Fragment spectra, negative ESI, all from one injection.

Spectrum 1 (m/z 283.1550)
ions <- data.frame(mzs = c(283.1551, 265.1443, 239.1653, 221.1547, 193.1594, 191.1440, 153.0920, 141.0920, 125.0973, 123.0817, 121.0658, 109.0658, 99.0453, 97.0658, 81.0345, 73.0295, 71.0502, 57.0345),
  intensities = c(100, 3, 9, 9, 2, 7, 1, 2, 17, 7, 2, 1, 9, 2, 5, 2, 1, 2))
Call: C15H23O5-; most likely C15H24O5 as [M-H]-. No structure assigned. Collision energy 27.5.
Annotated peaks: m/z 57.0345 C3H5O- | m/z 71.0502 C4H7O- | m/z 73.0295 C3H5O2- | m/z 81.0345 C5H5O- | m/z 97.0658 C6H9O- | m/z 99.0453 C5H7O2- | m/z 109.0658 C7H9O- | m/z 121.0658 C8H9O- | m/z 123.0817 C8H11O- | m/z 125.0973 C8H13O- | m/z 141.0920 C8H13O2- | m/z 153.0920 C9H13O2- | m/z 191.1440 C13H19O- (C2H4O4 lost) | m/z 193.1594 C13H21O- (C2H2O4 lost) | m/z 221.1547 C14H21O2- (CH2O3 lost) | m/z 239.1653 C14H23O3- (CO2 lost) | m/z 265.1443 C15H21O4- (H2O lost) | m/z 283.1551 C15H23O5- precursor

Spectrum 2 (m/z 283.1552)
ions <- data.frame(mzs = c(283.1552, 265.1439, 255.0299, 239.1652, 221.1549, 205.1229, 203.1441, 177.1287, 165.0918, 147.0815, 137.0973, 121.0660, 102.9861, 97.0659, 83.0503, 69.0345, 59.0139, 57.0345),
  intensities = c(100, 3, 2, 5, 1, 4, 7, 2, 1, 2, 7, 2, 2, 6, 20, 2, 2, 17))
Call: C15H23O5-; most likely C15H24O5 as [M-H]-. No structure assigned. Collision energy 27.5.
Annotated peaks: m/z 57.0345 C3H5O- | m/z 59.0139 C2H3O2- | m/z 69.0345 C4H5O- | m/z 83.0503 C5H7O- | m/z 97.0659 C6H9O- | m/z 121.0660 C8H9O- | m/z 137.0973 C9H13O- | m/z 147.0815 C10H11O- | m/z 165.0918 C10H13O2- | m/z 177.1287 C12H17O- | m/z 203.1441 C14H19O- (CH4O4 lost) | m/z 221.1549 C14H21O2- (CH2O3 lost) | m/z 239.1652 C14H23O3- (CO2 lost) | m/z 283.1552 C15H23O5- precursor

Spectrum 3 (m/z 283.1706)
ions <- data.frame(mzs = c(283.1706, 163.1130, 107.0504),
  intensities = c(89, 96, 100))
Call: C19H23O2-; most likely C19H24O2 as [M-H]-. No structure assigned. Likely class: Benzene and substituted derivatives. Collision energy 27.5.
Ranked candidates for C19H24O2 [M-H]-: Cc1ccc(O)c(Cc2cc(C)cc(C(C)(C)C)c2O)c1 (0.47) | other (0.53)
Annotated peaks: m/z 107.0504 C7H7O- | m/z 163.1130 C11H15O- | m/z 283.1706 C19H23O2- precursor

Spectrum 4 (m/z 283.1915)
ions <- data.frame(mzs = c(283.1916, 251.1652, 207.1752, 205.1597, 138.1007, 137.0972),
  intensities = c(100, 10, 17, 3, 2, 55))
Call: C16H27O4-; most likely C16H28O4 as [M-H]-. No structure assigned. Collision energy 27.5.
Annotated peaks: m/z 137.0972 C9H13O- | m/z 205.1597 C14H21O- (C2H6O3 lost) | m/z 207.1752 C14H23O- (C2H4O3 lost) | m/z 251.1652 C15H23O3- (CH4O lost) | m/z 283.1916 C16H27O4- precursor

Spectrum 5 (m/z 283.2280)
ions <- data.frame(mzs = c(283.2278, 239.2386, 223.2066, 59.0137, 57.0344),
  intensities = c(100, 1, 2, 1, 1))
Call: Composition C17H31O3-; not identified further. Collision energy 27.5.
Annotated peaks: m/z 57.0344 C3H5O- | m/z 59.0137 C2H3O2- | m/z 223.2066 C15H27O- (C2H4O2 lost) | m/z 239.2386 C16H31O- (CO2 lost) | m/z 283.2278 C17H31O3- precursor

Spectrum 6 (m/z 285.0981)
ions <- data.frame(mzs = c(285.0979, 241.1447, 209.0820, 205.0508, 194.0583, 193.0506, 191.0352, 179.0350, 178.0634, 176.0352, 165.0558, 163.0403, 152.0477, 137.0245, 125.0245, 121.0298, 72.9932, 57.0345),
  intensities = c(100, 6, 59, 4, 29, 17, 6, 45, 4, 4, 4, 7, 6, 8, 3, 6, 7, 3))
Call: C13H17O7-; most likely C13H18O7 as [M-H]-. No structure assigned. Collision energy 27.5.
Annotated peaks: m/z 57.0345 C3H5O- | m/z 72.9932 C2HO3- | m/z 121.0298 C7H5O2- | m/z 125.0245 C6H5O3- | m/z 137.0245 C7H5O3- | m/z 163.0403 C9H7O3- | m/z 165.0558 C9H9O3- | m/z 179.0350 C9H7O4- | m/z 191.0352 C10H7O4- (C3H10O3 lost) | m/z 193.0506 C10H9O4- (C3H8O3 lost) | m/z 194.0583 C10H10O4-• | m/z 205.0508 C11H9O4- (C2H8O3 lost) | m/z 209.0820 C11H13O4- (C2H4O3 lost) | m/z 285.0979 C13H17O7- precursor

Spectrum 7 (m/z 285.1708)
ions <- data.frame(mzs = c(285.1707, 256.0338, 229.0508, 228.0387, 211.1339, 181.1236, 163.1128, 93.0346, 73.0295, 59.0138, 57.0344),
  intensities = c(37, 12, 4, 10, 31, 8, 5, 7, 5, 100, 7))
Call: Composition C15H25O5-; not identified further. Collision energy 27.5.
Annotated peaks: m/z 57.0344 C3H5O- | m/z 59.0138 C2H3O2- | m/z 73.0295 C3H5O2- | m/z 93.0346 C6H5O- | m/z 163.1128 C11H15O- | m/z 181.1236 C11H17O2- | m/z 211.1339 C12H19O3- (C3H6O2 lost) | m/z 285.1707 C15H25O5- precursor

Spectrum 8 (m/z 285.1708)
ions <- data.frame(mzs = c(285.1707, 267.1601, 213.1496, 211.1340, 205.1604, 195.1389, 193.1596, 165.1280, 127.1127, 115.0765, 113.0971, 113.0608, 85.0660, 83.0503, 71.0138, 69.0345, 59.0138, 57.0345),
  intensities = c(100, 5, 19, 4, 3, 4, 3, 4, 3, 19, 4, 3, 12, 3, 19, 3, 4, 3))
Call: Composition C15H25O5-; not identified further. Collision energy 27.5.
Annotated peaks: m/z 57.0345 C3H5O- | m/z 59.0138 C2H3O2- | m/z 69.0345 C4H5O- | m/z 71.0138 C3H3O2- | m/z 83.0503 C5H7O- | m/z 85.0660 C5H9O- | m/z 113.0608 C6H9O2- | m/z 113.0971 C7H13O- | m/z 115.0765 C6H11O2- | m/z 127.1127 C8H15O- | m/z 165.1280 C11H17O- | m/z 193.1596 C13H21O- (C2H4O4 lost) | m/z 195.1389 C12H19O2- (C3H6O3 lost) | m/z 205.1604 C14H21O- (CH4O4 lost) | m/z 211.1340 C12H19O3- (C3H6O2 lost) | m/z 213.1496 C12H21O3- (C3H4O2 lost) | m/z 267.1601 C15H23O4- (H2O lost) | m/z 285.1707 C15H25O5- precursor

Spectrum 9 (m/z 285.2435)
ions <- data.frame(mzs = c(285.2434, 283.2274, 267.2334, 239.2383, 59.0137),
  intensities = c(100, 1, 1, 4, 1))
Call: Composition C17H33O3-; not identified further. Likely class: Fatty Acyls. Collision energy 27.5.
Annotated peaks: m/z 59.0137 C2H3O2- | m/z 239.2383 C16H31O- (CH2O2 lost) | m/z 267.2334 C17H31O2- (H2O lost) | m/z 285.2434 C17H33O3- precursor

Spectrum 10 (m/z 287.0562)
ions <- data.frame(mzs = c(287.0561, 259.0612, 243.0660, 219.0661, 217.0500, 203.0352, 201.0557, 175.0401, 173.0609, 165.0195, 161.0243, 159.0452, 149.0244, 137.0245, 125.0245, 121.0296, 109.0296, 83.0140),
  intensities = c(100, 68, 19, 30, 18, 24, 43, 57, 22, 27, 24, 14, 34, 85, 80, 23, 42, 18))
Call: Composition C15H11O6-; not identified further. Collision energy 27.5.
Annotated peaks: m/z 83.0140 C4H3O2- | m/z 109.0296 C6H5O2- | m/z 121.0296 C7H5O2- | m/z 125.0245 C6H5O3- | m/z 137.0245 C7H5O3- | m/z 149.0244 C8H5O3- | m/z 159.0452 C10H7O2- | m/z 161.0243 C9H5O3- | m/z 165.0195 C8H5O4- | m/z 173.0609 C11H9O2- | m/z 175.0401 C10H7O3- | m/z 201.0557 C12H9O3- (C3H2O3 lost) | m/z 203.0352 C11H7O4- (C4H4O2 lost) | m/z 243.0660 C14H11O4- (CO2 lost) | m/z 259.0612 C14H11O5- (CO lost) | m/z 287.0561 C15H11O6- precursor

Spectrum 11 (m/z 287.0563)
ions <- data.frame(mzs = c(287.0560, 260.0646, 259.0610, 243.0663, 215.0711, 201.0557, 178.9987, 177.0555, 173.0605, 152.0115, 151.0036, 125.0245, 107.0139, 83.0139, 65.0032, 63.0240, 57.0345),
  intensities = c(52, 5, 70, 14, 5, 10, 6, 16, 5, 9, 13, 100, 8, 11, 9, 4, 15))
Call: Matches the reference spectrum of Dihydrokaempferol. Formula C15H12O6, ion [M-H]-, structure O=C1c2c(O)cc(O)cc2OC(c2ccc(O)cc2)C1O. Ambiguous: Maesopsin (O=C1c2c(O)cc(O)cc2OC1(O)Cc1ccc(O)cc1) fits too. Compound class: Phenylpropanoids and polyketides > Flavonoids. Collision energy 27.5.
Annotated peaks: m/z 57.0345 C3H5O- | m/z 63.0240 C5H3- | m/z 65.0032 C4HO- | m/z 83.0139 C4H3O2- | m/z 125.0245 C6H5O3- | m/z 173.0605 C11H9O2- | m/z 201.0557 C12H9O3- (C3H2O3 lost) | m/z 215.0711 C13H11O3- (C2O3 lost) | m/z 243.0663 C14H11O4- (CO2 lost) | m/z 259.0610 C14H11O5- (CO lost) | m/z 287.0560 C15H11O6- precursor

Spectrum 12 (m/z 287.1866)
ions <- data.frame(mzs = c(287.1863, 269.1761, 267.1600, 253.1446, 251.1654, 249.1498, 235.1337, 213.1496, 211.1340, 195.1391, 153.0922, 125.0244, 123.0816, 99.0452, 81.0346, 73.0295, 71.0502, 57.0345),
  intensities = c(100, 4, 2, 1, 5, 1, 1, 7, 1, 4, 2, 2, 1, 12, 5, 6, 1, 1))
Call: Composition C15H27O5-; not identified further. Likely class: Prenol lipids. Collision energy 27.5.
Annotated peaks: m/z 57.0345 C3H5O- | m/z 71.0502 C4H7O- | m/z 73.0295 C3H5O2- | m/z 81.0346 C5H5O- | m/z 99.0452 C5H7O2- | m/z 123.0816 C8H11O- | m/z 125.0244 C6H5O3- | m/z 153.0922 C9H13O2- | m/z 195.1391 C12H19O2- (C3H8O3 lost) | m/z 211.1340 C12H19O3- (C3H8O2 lost) | m/z 213.1496 C12H21O3- (C3H6O2 lost) | m/z 235.1337 C14H19O3- (CH8O2 lost) | m/z 251.1654 C15H23O3- (2 H2O lost) | m/z 253.1446 C14H21O4- (CH6O lost) | m/z 269.1761 C15H25O4- (H2O lost) | m/z 287.1863 C15H27O5- precursor

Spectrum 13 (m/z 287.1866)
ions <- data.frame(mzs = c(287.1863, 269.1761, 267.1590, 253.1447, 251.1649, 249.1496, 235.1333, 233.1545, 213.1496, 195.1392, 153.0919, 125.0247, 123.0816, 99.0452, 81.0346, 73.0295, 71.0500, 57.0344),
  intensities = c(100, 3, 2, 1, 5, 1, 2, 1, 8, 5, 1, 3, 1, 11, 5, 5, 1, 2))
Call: Composition C15H27O5-; not identified further. Likely class: Prenol lipids. Collision energy 27.5.
Annotated peaks: m/z 57.0344 C3H5O- | m/z 71.0500 C4H7O- | m/z 73.0295 C3H5O2- | m/z 81.0346 C5H5O- | m/z 99.0452 C5H7O2- | m/z 123.0816 C8H11O- | m/z 125.0247 C6H5O3- | m/z 153.0919 C9H13O2- | m/z 195.1392 C12H19O2- (C3H8O3 lost) | m/z 213.1496 C12H21O3- (C3H6O2 lost) | m/z 233.1545 C15H21O2- (3 H2O lost) | m/z 253.1447 C14H21O4- (CH6O lost) | m/z 269.1761 C15H25O4- (H2O lost) | m/z 287.1863 C15H27O5- precursor

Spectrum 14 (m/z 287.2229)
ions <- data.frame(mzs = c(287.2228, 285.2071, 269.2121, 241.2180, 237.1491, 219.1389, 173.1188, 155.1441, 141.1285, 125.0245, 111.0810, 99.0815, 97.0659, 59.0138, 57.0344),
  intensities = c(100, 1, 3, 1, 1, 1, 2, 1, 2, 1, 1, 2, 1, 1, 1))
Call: Composition C16H31O4-; not identified further. Likely class: Fatty Acyls. Collision energy 27.5.
Annotated peaks: m/z 57.0344 C3H5O- | m/z 59.0138 C2H3O2- | m/z 97.0659 C6H9O- | m/z 99.0815 C6H11O- | m/z 111.0810 C7H11O- | m/z 141.1285 C9H17O- | m/z 155.1441 C10H19O- | m/z 173.1188 C9H17O3- | m/z 241.2180 C15H29O2- (CH2O2 lost) | m/z 269.2121 C16H29O3- (H2O lost) | m/z 287.2228 C16H31O4- precursor

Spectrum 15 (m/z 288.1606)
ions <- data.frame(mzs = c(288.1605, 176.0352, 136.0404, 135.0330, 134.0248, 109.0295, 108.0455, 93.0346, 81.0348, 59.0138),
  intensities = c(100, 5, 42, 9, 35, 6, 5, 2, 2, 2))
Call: Composition C17H22NO3-; not identified further. Collision energy 27.5.
Annotated peaks: m/z 59.0138 C2H3O2- | m/z 81.0348 C5H5O- | m/z 93.0346 C6H5O- | m/z 108.0455 C6H6NO- | m/z 109.0295 C6H5O2- | m/z 134.0248 C7H4NO2- | m/z 135.0330 C7H5NO2-• | m/z 136.0404 C7H6NO2- | m/z 176.0352 C9H6NO3- | m/z 288.1605 C17H22NO3- precursor

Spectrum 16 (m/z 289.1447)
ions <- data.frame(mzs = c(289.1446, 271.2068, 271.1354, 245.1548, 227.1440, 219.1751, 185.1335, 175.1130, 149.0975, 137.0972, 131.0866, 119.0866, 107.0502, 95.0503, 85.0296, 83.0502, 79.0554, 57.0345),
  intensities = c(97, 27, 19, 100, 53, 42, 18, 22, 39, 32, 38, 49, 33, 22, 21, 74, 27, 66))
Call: C17H21O4-; most likely C17H22O4 as [M-H]-. No structure assigned. Collision energy 27.5.
Annotated peaks: m/z 57.0345 C3H5O- | m/z 79.0554 C6H7- | m/z 83.0502 C5H7O- | m/z 85.0296 C4H5O2- | m/z 95.0503 C6H7O- | m/z 107.0502 C7H7O- | m/z 119.0866 C9H11- | m/z 131.0866 C10H11- | m/z 137.0972 C9H13O- | m/z 149.0975 C10H13O- | m/z 175.1130 C12H15O- | m/z 185.1335 C14H17- | m/z 227.1440 C16H19O- (CH2O3 lost) | m/z 245.1548 C16H21O2- (CO2 lost) | m/z 271.1354 C17H19O3- (H2O lost) | m/z 289.1446 C17H21O4- precursor

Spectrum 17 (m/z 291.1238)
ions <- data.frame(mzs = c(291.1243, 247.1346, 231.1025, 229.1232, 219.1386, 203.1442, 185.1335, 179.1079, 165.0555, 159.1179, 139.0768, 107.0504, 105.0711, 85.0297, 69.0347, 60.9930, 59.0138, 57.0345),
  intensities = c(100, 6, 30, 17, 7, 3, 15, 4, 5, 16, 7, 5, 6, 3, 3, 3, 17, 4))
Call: Composition C16H19O5-; not identified further. Collision energy 27.5.
Annotated peaks: m/z 57.0345 C3H5O- | m/z 59.0138 C2H3O2- | m/z 60.9930 CHO3- | m/z 69.0347 C4H5O- | m/z 85.0297 C4H5O2- | m/z 105.0711 C8H9- | m/z 107.0504 C7H7O- | m/z 139.0768 C8H11O2- | m/z 159.1179 C12H15- | m/z 165.0555 C9H9O3- | m/z 179.1079 C11H15O2- | m/z 185.1335 C14H17- | m/z 203.1442 C14H19O- (C2O4 lost) | m/z 219.1386 C14H19O2- (C2O3 lost) | m/z 229.1232 C15H17O2- (CH2O3 lost) | m/z 231.1025 C14H15O3- (C2H4O2 lost) | m/z 247.1346 C15H19O3- (CO2 lost) | m/z 291.1243 C16H19O5- precursor

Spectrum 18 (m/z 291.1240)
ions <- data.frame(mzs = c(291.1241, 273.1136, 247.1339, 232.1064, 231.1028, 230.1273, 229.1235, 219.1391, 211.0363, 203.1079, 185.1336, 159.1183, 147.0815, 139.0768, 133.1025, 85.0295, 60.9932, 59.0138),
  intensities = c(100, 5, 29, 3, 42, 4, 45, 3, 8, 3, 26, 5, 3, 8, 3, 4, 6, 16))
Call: Composition C16H19O5-; not identified further. Collision energy 27.5.
Annotated peaks: m/z 59.0138 C2H3O2- | m/z 60.9932 CHO3- | m/z 85.0295 C4H5O2- | m/z 133.1025 C10H13- | m/z 139.0768 C8H11O2- | m/z 147.0815 C10H11O- | m/z 159.1183 C12H15- | m/z 185.1336 C14H17- | m/z 203.1079 C13H15O2- (C3H4O3 lost) | m/z 219.1391 C14H19O2- (C2O3 lost) | m/z 229.1235 C15H17O2- (CH2O3 lost) | m/z 231.1028 C14H15O3- (C2H4O2 lost) | m/z 247.1339 C15H19O3- (CO2 lost) | m/z 273.1136 C16H17O4- (H2O lost) | m/z 291.1241 C16H19O5- precursor

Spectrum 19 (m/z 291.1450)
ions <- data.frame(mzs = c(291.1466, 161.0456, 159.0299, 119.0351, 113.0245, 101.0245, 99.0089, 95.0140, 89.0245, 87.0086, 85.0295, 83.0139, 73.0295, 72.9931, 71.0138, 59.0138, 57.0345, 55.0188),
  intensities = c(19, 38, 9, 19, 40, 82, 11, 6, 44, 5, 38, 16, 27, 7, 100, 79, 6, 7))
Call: Composition C13H23O7-; not identified further. Collision energy 27.5.
Annotated peaks: m/z 55.0188 C3H3O- | m/z 57.0345 C3H5O- | m/z 59.0138 C2H3O2- | m/z 71.0138 C3H3O2- | m/z 72.9931 C2HO3- | m/z 73.0295 C3H5O2- | m/z 83.0139 C4H3O2- | m/z 85.0295 C4H5O2- | m/z 87.0086 C3H3O3- | m/z 89.0245 C3H5O3- | m/z 95.0140 C5H3O2- | m/z 99.0089 C4H3O3- | m/z 101.0245 C4H5O3- | m/z 113.0245 C5H5O3- | m/z 119.0351 C4H7O4- | m/z 159.0299 C6H7O5- | m/z 161.0456 C6H9O5- | m/z 291.1466 C13H23O7- precursor

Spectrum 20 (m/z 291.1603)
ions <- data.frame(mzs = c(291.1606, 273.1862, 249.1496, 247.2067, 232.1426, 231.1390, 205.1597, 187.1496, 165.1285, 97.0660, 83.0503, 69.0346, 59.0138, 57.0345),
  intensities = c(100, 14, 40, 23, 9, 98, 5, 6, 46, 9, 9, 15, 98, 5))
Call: Composition C17H23O4-; not identified further. Collision energy 27.5.
Annotated peaks: m/z 57.0345 C3H5O- | m/z 59.0138 C2H3O2- | m/z 69.0346 C4H5O- | m/z 83.0503 C5H7O- | m/z 97.0660 C6H9O- | m/z 165.1285 C11H17O- | m/z 187.1496 C14H19- | m/z 205.1597 C14H21O- (C3H2O3 lost) | m/z 231.1390 C15H19O2- (C2H4O2 lost) | m/z 249.1496 C15H21O3- (C2H2O lost) | m/z 291.1606 C17H23O4- precursor

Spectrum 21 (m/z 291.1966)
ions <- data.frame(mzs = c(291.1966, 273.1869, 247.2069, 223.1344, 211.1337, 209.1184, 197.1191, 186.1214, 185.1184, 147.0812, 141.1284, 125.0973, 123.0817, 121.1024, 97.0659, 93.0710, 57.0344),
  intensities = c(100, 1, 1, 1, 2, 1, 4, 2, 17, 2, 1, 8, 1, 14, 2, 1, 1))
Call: Composition C18H27O3-; not identified further. Likely class: Fatty Acyls. Collision energy 27.5.
Annotated peaks: m/z 57.0344 C3H5O- | m/z 93.0710 C7H9- | m/z 97.0659 C6H9O- | m/z 121.1024 C9H13- | m/z 123.0817 C8H11O- | m/z 125.0973 C8H13O- | m/z 141.1284 C9H17O- | m/z 147.0812 C10H11O- | m/z 185.1184 C10H17O3- | m/z 197.1191 C11H17O3- (C7H10 lost) | m/z 209.1184 C12H17O3- (C6H10 lost) | m/z 211.1337 C12H19O3- (C6H8 lost) | m/z 223.1344 C13H19O3- (C5H8 lost) | m/z 247.2069 C17H27O- (CO2 lost) | m/z 273.1869 C18H25O2- (H2O lost) | m/z 291.1966 C18H27O3- precursor

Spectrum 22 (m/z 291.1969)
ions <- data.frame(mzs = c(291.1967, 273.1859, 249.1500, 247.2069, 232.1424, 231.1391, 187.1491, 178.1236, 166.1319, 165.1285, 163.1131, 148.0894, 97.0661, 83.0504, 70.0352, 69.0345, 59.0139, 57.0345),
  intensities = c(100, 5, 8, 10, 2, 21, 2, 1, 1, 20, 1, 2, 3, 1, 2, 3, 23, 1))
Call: Composition C18H27O3-; not identified further. Collision energy 27.5.
Annotated peaks: m/z 57.0345 C3H5O- | m/z 59.0139 C2H3O2- | m/z 69.0345 C4H5O- | m/z 83.0504 C5H7O- | m/z 97.0661 C6H9O- | m/z 163.1131 C11H15O- | m/z 165.1285 C11H17O- | m/z 187.1491 C14H19- | m/z 231.1391 C15H19O2- (C3H8O lost) | m/z 247.2069 C17H27O- (CO2 lost) | m/z 249.1500 C15H21O3- (C3H6 lost) | m/z 273.1859 C18H25O2- (H2O lost) | m/z 291.1967 C18H27O3- precursor

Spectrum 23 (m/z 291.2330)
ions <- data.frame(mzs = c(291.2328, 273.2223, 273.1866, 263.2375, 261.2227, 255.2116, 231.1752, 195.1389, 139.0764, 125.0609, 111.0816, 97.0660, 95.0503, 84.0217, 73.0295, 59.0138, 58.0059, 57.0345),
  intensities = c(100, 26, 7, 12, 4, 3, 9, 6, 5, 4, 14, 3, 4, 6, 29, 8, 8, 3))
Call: C19H31O2-; most likely C19H32O2 as [M-H]-. No structure assigned. Collision energy 27.5.
Annotated peaks: m/z 57.0345 C3H5O- | m/z 59.0138 C2H3O2- | m/z 73.0295 C3H5O2- | m/z 95.0503 C6H7O- | m/z 97.0660 C6H9O- | m/z 111.0816 C7H11O- | m/z 125.0609 C7H9O2- | m/z 139.0764 C8H11O2- | m/z 195.1389 C12H19O2- (C7H12 lost) | m/z 231.1752 C16H23O- (C3H8O lost) | m/z 255.2116 C19H27- (2 H2O lost) | m/z 261.2227 C18H29O- (CH2O lost) | m/z 273.2223 C19H29O- (H2O lost) | m/z 291.2328 C19H31O2- precursor

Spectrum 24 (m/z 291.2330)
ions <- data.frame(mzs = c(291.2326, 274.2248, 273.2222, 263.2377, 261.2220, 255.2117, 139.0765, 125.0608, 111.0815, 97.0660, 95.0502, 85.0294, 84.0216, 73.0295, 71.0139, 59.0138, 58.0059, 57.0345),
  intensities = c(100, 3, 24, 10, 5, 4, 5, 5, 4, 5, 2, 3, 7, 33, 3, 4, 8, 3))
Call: C19H31O2-; most likely C19H32O2 as [M-H]-. No structure assigned. Collision energy 27.5.
Annotated peaks: m/z 57.0345 C3H5O- | m/z 59.0138 C2H3O2- | m/z 71.0139 C3H3O2- | m/z 73.0295 C3H5O2- | m/z 85.0294 C4H5O2- | m/z 95.0502 C6H7O- | m/z 97.0660 C6H9O- | m/z 111.0815 C7H11O- | m/z 125.0608 C7H9O2- | m/z 139.0765 C8H11O2- | m/z 255.2117 C19H27- (2 H2O lost) | m/z 261.2220 C18H29O- (CH2O lost) | m/z 263.2377 C18H31O- (CO lost) | m/z 273.2222 C19H29O- (H2O lost) | m/z 291.2326 C19H31O2- precursor

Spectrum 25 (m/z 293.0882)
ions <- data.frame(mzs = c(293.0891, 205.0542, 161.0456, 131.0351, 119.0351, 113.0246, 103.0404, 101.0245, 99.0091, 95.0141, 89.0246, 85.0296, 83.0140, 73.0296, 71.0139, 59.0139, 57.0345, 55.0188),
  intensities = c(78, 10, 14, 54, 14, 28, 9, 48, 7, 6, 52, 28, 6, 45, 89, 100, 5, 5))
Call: C11H17O9-; most likely C11H18O9 as [M-H]-. No structure assigned. Likely class: Organooxygen compounds. Collision energy 27.5.
Annotated peaks: m/z 55.0188 C3H3O- | m/z 57.0345 C3H5O- | m/z 59.0139 C2H3O2- | m/z 71.0139 C3H3O2- | m/z 73.0296 C3H5O2- | m/z 83.0140 C4H3O2- | m/z 85.0296 C4H5O2- | m/z 89.0246 C3H5O3- | m/z 95.0141 C5H3O2- | m/z 99.0091 C4H3O3- | m/z 101.0245 C4H5O3- | m/z 103.0404 C4H7O3- | m/z 113.0246 C5H5O3- | m/z 119.0351 C4H7O4- | m/z 131.0351 C5H7O4- | m/z 161.0456 C6H9O5- | m/z 293.0891 C11H17O9- precursor

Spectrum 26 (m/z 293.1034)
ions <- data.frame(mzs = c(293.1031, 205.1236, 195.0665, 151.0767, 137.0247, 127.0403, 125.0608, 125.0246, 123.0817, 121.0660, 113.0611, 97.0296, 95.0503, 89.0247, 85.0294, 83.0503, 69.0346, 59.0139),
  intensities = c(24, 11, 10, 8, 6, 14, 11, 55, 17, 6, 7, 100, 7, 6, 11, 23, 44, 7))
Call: Composition C15H17O6-; not identified further. Collision energy 27.5.
Annotated peaks: m/z 59.0139 C2H3O2- | m/z 69.0346 C4H5O- | m/z 83.0503 C5H7O- | m/z 85.0294 C4H5O2- | m/z 89.0247 C3H5O3- | m/z 95.0503 C6H7O- | m/z 97.0296 C5H5O2- | m/z 113.0611 C6H9O2- | m/z 121.0660 C8H9O- | m/z 123.0817 C8H11O- | m/z 125.0246 C6H5O3- | m/z 125.0608 C7H9O2- | m/z 127.0403 C6H7O3- | m/z 137.0247 C7H5O3- | m/z 151.0767 C9H11O2- | m/z 195.0665 C10H11O4- (C5H6O2 lost) | m/z 205.1236 C13H17O2- (C2O4 lost) | m/z 293.1031 C15H17O6- precursor

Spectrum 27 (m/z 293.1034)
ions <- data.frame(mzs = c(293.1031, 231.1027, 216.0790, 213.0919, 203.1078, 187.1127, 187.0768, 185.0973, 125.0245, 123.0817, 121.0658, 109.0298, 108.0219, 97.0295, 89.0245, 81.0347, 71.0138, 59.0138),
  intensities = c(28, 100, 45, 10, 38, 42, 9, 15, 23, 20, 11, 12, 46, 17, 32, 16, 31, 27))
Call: C15H17O6-; most likely C15H18O6 as [M-H]-. No structure assigned. Collision energy 27.5.
Annotated peaks: m/z 59.0138 C2H3O2- | m/z 71.0138 C3H3O2- | m/z 81.0347 C5H5O- | m/z 89.0245 C3H5O3- | m/z 97.0295 C5H5O2- | m/z 108.0219 C6H4O2-• | m/z 109.0298 C6H5O2- | m/z 121.0658 C8H9O- | m/z 123.0817 C8H11O- | m/z 125.0245 C6H5O3- | m/z 185.0973 C13H13O- | m/z 187.0768 C12H11O2- | m/z 187.1127 C13H15O- | m/z 203.1078 C13H15O2- (C2H2O4 lost) | m/z 213.0919 C14H13O2- (CH4O4 lost) | m/z 216.0790 C13H12O3-• | m/z 231.1027 C14H15O3- (CH2O3 lost) | m/z 293.1031 C15H17O6- precursor

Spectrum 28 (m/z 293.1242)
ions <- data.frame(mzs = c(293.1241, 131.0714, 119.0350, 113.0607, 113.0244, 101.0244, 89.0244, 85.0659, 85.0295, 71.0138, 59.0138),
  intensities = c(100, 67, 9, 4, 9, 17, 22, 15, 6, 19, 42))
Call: C12H21O8-; most likely C12H22O8 as [M-H]-. No structure assigned. Collision energy 27.5.
Annotated peaks: m/z 59.0138 C2H3O2- | m/z 71.0138 C3H3O2- | m/z 85.0295 C4H5O2- | m/z 85.0659 C5H9O- | m/z 89.0244 C3H5O3- | m/z 101.0244 C4H5O3- | m/z 113.0244 C5H5O3- | m/z 113.0607 C6H9O2- | m/z 119.0350 C4H7O4- | m/z 131.0714 C6H11O3- | m/z 293.1241 C12H21O8- precursor

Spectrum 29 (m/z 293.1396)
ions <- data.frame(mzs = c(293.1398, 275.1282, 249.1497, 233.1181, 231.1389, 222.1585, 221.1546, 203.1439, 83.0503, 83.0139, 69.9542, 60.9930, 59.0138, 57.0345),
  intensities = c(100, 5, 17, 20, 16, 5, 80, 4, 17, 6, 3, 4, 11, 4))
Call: Composition C16H21O5-; not identified further. Collision energy 27.5.
Annotated peaks: m/z 57.0345 C3H5O- | m/z 59.0138 C2H3O2- | m/z 60.9930 CHO3- | m/z 83.0139 C4H3O2- | m/z 83.0503 C5H7O- | m/z 203.1439 C14H19O- (C2H2O4 lost) | m/z 221.1546 C14H21O2- (C2O3 lost) | m/z 231.1389 C15H19O2- (CH2O3 lost) | m/z 233.1181 C14H17O3- (C2H4O2 lost) | m/z 249.1497 C15H21O3- (CO2 lost) | m/z 293.1398 C16H21O5- precursor

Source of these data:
Species named by the depositors: Laurus nobilis
MS platform: Q Exactive
Study: Reference metabolome of Laurus nobilis, several tissues, redundant spectra removed
